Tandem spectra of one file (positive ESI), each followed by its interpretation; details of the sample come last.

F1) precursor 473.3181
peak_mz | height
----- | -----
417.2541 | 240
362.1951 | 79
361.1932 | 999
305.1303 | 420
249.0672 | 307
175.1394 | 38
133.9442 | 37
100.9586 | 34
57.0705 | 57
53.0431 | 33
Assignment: Likely formula C29H45O3P ([M+H]+, ion C29H46O3P+). Class: Benzene and substituted derivatives. tR 542 s.
Peak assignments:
- m/z 57.0705 C4H9+
- m/z 249.0672 C13H14O3P+
- m/z 305.1303 C17H22O3P+
- m/z 361.1932 C21H30O3P+
- m/z 417.2541 C25H38O3P+
Candidates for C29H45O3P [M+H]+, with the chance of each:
- CC(C)(C)c1ccc(OP(C)(=O)Oc2ccc(C(C)(C)C)cc2C(C)(C)C)c(C(C)(C)C)c1 25%
- bis(2,4-ditert-butylphenyl) methyl phosphite, COP(Oc1ccc(C(C)(C)C)cc1C(C)(C)C)Oc1ccc(C(C)(C)C)cc1C(C)(C)C 14%
- Cc1cc(C(C)(C)C)c(OP(O)Oc2ccc(C(C)(C)C)cc2C(C)(C)C)c(C(C)(C)C)c1 11%
- something else 50%

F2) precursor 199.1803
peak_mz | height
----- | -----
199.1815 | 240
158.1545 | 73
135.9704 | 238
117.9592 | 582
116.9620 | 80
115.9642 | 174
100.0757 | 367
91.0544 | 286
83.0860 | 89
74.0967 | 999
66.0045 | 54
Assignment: Likely formula C11H22N2O ([M+H]+, ion C11H23N2O+). Class: Organic carbonic acids and derivatives. tR 502 s.
Peak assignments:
- m/z 74.0967 C4H12N+
- m/z 83.0860 C6H11+
- m/z 91.0544 C7H7+
- m/z 100.0757 C5H10NO+
- m/z 158.1545 C9H20NO+
- m/z 199.1815 C11H23N2O+ precursor
Candidates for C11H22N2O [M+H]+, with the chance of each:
- 3-cyclohexyl-1,1-diethylurea, CCN(CC)C(=O)NC1CCCCC1 38%
- something else 62%

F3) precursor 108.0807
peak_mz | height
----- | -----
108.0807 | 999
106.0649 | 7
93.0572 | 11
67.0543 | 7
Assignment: The ion is C7H10N+. tR 702 s.
Peak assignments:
- m/z 67.0543 C5H7+
- m/z 93.0572 C6H7N+•
- m/z 108.0807 C7H10N+ precursor

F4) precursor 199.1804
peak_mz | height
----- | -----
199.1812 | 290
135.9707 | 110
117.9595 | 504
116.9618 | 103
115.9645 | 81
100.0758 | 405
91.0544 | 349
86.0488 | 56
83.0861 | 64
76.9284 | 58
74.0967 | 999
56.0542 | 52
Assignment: Likely formula C11H22N2O ([M+H]+, ion C11H23N2O+). Class: Organic carbonic acids and derivatives. tR 447 s.
Peak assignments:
- m/z 74.0967 C4H12N+
- m/z 83.0861 C6H11+
- m/z 91.0544 C7H7+
- m/z 100.0758 C5H10NO+
- m/z 199.1812 C11H23N2O+ precursor
Candidates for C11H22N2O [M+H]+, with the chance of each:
- 3-cyclohexyl-1,1-diethylurea, CCN(CC)C(=O)NC1CCCCC1 38%
- something else 62%

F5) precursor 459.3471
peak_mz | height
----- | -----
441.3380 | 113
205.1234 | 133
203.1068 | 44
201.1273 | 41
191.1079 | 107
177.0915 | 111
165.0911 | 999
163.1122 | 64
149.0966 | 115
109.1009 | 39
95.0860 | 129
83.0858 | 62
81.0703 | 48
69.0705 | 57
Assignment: The ion is C29H47O4+. Class: Prenol lipids. tR 471 s.
Peak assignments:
- m/z 69.0705 C5H9+
- m/z 81.0703 C6H9+
- m/z 83.0858 C6H11+
- m/z 95.0860 C7H11+
- m/z 149.0966 C10H13O+
- m/z 163.1122 C11H15O+
- m/z 165.0911 C10H13O2+
- m/z 177.0915 C11H13O2+
- m/z 201.1273 C14H17O+
- m/z 203.1068 C13H15O2+
- m/z 441.3380 C29H45O3+

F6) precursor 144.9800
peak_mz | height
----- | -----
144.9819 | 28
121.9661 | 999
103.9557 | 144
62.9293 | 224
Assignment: No confident match or formula. tR 649 s.

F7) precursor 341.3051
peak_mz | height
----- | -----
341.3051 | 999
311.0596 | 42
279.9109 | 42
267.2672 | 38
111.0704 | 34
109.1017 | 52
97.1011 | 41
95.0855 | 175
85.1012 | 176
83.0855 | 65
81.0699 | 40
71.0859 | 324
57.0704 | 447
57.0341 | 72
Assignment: The ion is C21H41O3+. Class: Glycerolipids. tR 432 s.
Peak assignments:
- m/z 57.0341 C3H5O+
- m/z 57.0704 C4H9+
- m/z 71.0859 C5H11+
- m/z 81.0699 C6H9+
- m/z 83.0855 C6H11+
- m/z 85.1012 C6H13+
- m/z 95.0855 C7H11+
- m/z 97.1011 C7H13+
- m/z 109.1017 C8H13+
- m/z 267.2672 C18H35O+
- m/z 341.3051 C21H41O3+ precursor

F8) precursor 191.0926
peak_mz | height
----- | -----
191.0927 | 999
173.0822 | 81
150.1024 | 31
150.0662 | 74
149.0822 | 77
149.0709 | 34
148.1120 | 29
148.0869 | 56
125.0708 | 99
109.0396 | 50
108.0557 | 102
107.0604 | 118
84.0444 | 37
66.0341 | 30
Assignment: The ion is C9H11N4O+. tR 704 s.
Peak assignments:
- m/z 66.0341 C4H4N+
- m/z 84.0444 C4H6NO+
- m/z 107.0604 C6H7N2+
- m/z 108.0557 C5H6N3+
- m/z 109.0396 C5H5N2O+
- m/z 125.0708 C6H9N2O+
- m/z 148.0869 C8H10N3+
- m/z 149.0709 C8H9N2O+
- m/z 149.0822 C7H9N4+
- m/z 150.0662 C7H8N3O+
- m/z 173.0822 C9H9N4+
- m/z 191.0927 C9H11N4O+ precursor

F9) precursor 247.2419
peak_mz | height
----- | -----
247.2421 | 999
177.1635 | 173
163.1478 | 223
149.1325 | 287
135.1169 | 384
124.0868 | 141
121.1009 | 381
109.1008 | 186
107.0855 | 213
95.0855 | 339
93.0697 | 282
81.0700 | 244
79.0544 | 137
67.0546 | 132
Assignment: The ion is C18H31+. tR 499 s.
Peak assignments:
- m/z 67.0546 C5H7+
- m/z 79.0544 C6H7+
- m/z 81.0700 C6H9+
- m/z 93.0697 C7H9+
- m/z 95.0855 C7H11+
- m/z 107.0855 C8H11+
- m/z 109.1008 C8H13+
- m/z 121.1009 C9H13+
- m/z 135.1169 C10H15+
- m/z 149.1325 C11H17+
- m/z 163.1478 C12H19+
- m/z 177.1635 C13H21+
- m/z 247.2421 C18H31+ precursor

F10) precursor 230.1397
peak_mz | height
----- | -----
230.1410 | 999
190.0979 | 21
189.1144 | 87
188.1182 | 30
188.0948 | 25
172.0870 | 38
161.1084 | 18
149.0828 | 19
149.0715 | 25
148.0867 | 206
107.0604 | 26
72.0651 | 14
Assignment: The ion is C12H16N5+. tR 705 s.
Peak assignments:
- m/z 107.0604 C6H7N2+
- m/z 148.0867 C8H10N3+
- m/z 149.0828 C7H9N4+
- m/z 172.0870 C10H10N3+
- m/z 188.1182 C11H14N3+
- m/z 189.1144 C10H13N4+
- m/z 230.1410 C12H16N5+ precursor

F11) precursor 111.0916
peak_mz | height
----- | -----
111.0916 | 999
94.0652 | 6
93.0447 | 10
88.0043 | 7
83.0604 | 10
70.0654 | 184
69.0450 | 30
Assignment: The ion is C6H11N2+. tR 709 s.
Peak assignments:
- m/z 69.0450 C3H5N2+
- m/z 70.0654 C4H8N+
- m/z 83.0604 C4H7N2+
- m/z 111.0916 C6H11N2+ precursor

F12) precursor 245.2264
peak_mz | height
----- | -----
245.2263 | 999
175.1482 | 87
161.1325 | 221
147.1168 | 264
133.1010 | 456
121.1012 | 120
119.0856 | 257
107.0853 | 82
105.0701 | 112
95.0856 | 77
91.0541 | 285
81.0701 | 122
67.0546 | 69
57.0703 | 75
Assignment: The ion is C18H29+. tR 428 s.
Peak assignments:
- m/z 57.0703 C4H9+
- m/z 67.0546 C5H7+
- m/z 81.0701 C6H9+
- m/z 91.0541 C7H7+
- m/z 95.0856 C7H11+
- m/z 105.0701 C8H9+
- m/z 107.0853 C8H11+
- m/z 119.0856 C9H11+
- m/z 121.1012 C9H13+
- m/z 133.1010 C10H13+
- m/z 147.1168 C11H15+
- m/z 161.1325 C12H17+
- m/z 175.1482 C13H19+
- m/z 245.2263 C18H29+ precursor

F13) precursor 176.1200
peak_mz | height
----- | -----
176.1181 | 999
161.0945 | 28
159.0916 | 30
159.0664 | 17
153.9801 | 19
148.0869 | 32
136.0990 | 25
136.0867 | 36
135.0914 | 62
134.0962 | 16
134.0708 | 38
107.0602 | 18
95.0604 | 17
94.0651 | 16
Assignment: The ion is C10H14N3+. tR 710 s.
Peak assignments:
- m/z 94.0651 C6H8N+
- m/z 95.0604 C5H7N2+
- m/z 107.0602 C6H7N2+
- m/z 134.0708 C7H8N3+
- m/z 134.0962 C9H12N+
- m/z 135.0914 C8H11N2+
- m/z 136.0867 C7H10N3+
- m/z 136.0990 C8H12N2+•
- m/z 148.0869 C8H10N3+
- m/z 159.0916 C10H11N2+
- m/z 161.0945 C9H11N3+•
- m/z 176.1181 C10H14N3+ precursor

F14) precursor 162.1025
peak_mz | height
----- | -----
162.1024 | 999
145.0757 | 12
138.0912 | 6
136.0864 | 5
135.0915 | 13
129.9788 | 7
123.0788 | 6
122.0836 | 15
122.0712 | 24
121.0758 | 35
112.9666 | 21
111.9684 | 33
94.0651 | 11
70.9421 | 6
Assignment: The ion is C9H12N3+. tR 710 s.
Peak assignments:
- m/z 94.0651 C6H8N+
- m/z 121.0758 C7H9N2+
- m/z 122.0712 C6H8N3+
- m/z 122.0836 C7H10N2+•
- m/z 123.0788 C6H9N3+•
- m/z 135.0915 C8H11N2+
- m/z 136.0864 C7H10N3+
- m/z 145.0757 C9H9N2+
- m/z 162.1024 C9H12N3+ precursor

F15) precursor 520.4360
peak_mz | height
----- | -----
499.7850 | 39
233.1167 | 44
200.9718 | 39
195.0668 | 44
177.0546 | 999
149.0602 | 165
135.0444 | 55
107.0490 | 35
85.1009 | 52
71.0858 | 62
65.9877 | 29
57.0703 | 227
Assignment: Likely formula C32H54O4 ([M+NH4]+, ion C32H58NO4+). tR 601 s.
Peak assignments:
- m/z 57.0703 C4H9+
- m/z 71.0858 C5H11+
- m/z 85.1009 C6H13+
- m/z 135.0444 C8H7O2+
- m/z 149.0602 C9H9O2+
- m/z 177.0546 C10H9O3+
- m/z 233.1167 C14H17O3+

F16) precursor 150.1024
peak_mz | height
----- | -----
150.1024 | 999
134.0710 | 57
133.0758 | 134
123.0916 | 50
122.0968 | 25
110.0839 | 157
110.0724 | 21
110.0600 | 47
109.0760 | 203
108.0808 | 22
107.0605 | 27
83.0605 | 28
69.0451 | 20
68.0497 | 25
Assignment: The ion is C8H12N3+. tR 709 s.
Peak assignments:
- m/z 68.0497 C4H6N+
- m/z 69.0451 C3H5N2+
- m/z 83.0605 C4H7N2+
- m/z 107.0605 C6H7N2+
- m/z 108.0808 C7H10N+
- m/z 109.0760 C6H9N2+
- m/z 123.0916 C7H11N2+
- m/z 133.0758 C8H9N2+
- m/z 134.0710 C7H8N3+
- m/z 150.1024 C8H12N3+ precursor

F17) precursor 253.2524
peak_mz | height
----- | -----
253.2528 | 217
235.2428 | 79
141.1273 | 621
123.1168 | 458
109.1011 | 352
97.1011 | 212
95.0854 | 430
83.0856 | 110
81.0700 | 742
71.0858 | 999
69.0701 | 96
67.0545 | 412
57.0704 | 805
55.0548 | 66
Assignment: The ion is C17H33O+. tR 428 s.
Peak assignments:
- m/z 55.0548 C4H7+
- m/z 57.0704 C4H9+
- m/z 67.0545 C5H7+
- m/z 69.0701 C5H9+
- m/z 71.0858 C5H11+
- m/z 81.0700 C6H9+
- m/z 83.0856 C6H11+
- m/z 95.0854 C7H11+
- m/z 97.1011 C7H13+
- m/z 109.1011 C8H13+
- m/z 123.1168 C9H15+
- m/z 141.1273 C9H17O+
- m/z 235.2428 C17H31+
- m/z 253.2528 C17H33O+ precursor

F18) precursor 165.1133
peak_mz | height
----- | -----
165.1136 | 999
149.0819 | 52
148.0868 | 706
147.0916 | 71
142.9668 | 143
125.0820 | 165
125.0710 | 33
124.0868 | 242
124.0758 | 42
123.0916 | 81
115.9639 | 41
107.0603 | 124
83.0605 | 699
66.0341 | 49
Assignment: The ion is C8H13N4+. tR 709 s.
Peak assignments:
- m/z 66.0341 C4H4N+
- m/z 83.0605 C4H7N2+
- m/z 107.0603 C6H7N2+
- m/z 123.0916 C7H11N2+
- m/z 124.0868 C6H10N3+
- m/z 125.0820 C5H9N4+
- m/z 148.0868 C8H10N3+
- m/z 149.0819 C7H9N4+
- m/z 165.1136 C8H13N4+ precursor

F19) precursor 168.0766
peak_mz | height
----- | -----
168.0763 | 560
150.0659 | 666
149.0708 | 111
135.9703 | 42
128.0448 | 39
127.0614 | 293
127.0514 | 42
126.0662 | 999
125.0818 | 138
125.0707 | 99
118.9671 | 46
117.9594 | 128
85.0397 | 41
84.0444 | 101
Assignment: Likely formula C7H9N3O2 ([M+H]+, ion C7H10N3O2+). tR 703 s.
Peak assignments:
- m/z 84.0444 C4H6NO+
- m/z 85.0397 C3H5N2O+
- m/z 125.0707 C6H9N2O+
- m/z 126.0662 C5H8N3O+
- m/z 150.0659 C7H8N3O+
- m/z 168.0763 C7H10N3O2+ precursor
Candidates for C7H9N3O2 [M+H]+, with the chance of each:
- N-(6-methoxypyrimidin-4-yl)acetamide, COc1cc(NC(C)=O)ncn1 9%
- N-(4-methyl-6-oxo-1H-pyrimidin-2-yl)acetamide, CC(=O)Nc1nc(C)cc(=O)[nH]1 4%
- something else 87%

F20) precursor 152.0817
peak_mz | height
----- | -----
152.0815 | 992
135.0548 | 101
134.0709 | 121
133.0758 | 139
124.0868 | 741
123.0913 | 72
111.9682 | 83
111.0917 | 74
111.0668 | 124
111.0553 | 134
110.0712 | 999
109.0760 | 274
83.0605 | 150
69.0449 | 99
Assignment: The ion is C7H10N3O+. tR 707 s.
Peak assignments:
- m/z 69.0449 C3H5N2+
- m/z 83.0605 C4H7N2+
- m/z 109.0760 C6H9N2+
- m/z 110.0712 C5H8N3+
- m/z 111.0553 C5H7N2O+
- m/z 124.0868 C6H10N3+
- m/z 134.0709 C7H8N3+
- m/z 135.0548 C7H7N2O+
- m/z 152.0815 C7H10N3O+ precursor

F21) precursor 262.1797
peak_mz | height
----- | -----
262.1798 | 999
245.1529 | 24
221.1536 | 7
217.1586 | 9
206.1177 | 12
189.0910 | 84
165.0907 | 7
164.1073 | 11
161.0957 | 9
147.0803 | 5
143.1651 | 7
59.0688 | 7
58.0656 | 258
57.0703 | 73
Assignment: The ion is C16H24NO2+. tR 710 s.
Peak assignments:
- m/z 57.0703 C4H9+
- m/z 58.0656 C3H8N+
- m/z 164.1073 C10H14NO+
- m/z 189.0910 C12H13O2+
- m/z 206.1177 C12H16NO2+
- m/z 245.1529 C16H21O2+
- m/z 262.1798 C16H24NO2+ precursor

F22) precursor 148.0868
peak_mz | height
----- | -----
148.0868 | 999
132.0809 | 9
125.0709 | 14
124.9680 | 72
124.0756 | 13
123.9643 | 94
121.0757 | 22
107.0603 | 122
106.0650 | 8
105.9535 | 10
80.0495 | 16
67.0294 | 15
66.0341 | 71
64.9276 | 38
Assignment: The ion is C8H10N3+. tR 710 s.
Peak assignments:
- m/z 66.0341 C4H4N+
- m/z 67.0294 C3H3N2+
- m/z 80.0495 C5H6N+
- m/z 106.0650 C7H8N+
- m/z 107.0603 C6H7N2+
- m/z 121.0757 C7H9N2+
- m/z 148.0868 C8H10N3+ precursor

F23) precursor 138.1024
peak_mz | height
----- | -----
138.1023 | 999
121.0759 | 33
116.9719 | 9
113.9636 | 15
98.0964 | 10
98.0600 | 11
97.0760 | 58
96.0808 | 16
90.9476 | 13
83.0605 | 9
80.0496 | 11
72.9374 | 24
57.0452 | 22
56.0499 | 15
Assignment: The ion is C7H12N3+. tR 709 s.
Peak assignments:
- m/z 56.0499 C3H6N+
- m/z 57.0452 C2H5N2+
- m/z 80.0496 C5H6N+
- m/z 83.0605 C4H7N2+
- m/z 96.0808 C6H10N+
- m/z 97.0760 C5H9N2+
- m/z 98.0964 C6H12N+
- m/z 121.0759 C7H9N2+
- m/z 138.1023 C7H12N3+ precursor

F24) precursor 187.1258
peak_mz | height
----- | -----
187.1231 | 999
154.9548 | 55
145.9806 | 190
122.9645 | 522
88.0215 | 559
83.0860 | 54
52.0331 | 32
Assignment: No confident match or formula. tR 534 s.

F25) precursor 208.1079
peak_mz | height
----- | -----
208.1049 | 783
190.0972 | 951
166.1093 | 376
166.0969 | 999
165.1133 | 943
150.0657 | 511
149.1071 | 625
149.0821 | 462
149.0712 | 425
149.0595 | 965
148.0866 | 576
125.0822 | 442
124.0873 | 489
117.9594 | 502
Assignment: Not annotated. tR 708 s.

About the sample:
Organism: Rattus
MS platform: Q Exactive
Preparation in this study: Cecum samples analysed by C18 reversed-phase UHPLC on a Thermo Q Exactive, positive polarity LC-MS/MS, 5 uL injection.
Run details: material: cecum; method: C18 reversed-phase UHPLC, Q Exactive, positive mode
Dataset: SEED - Rat Cecum
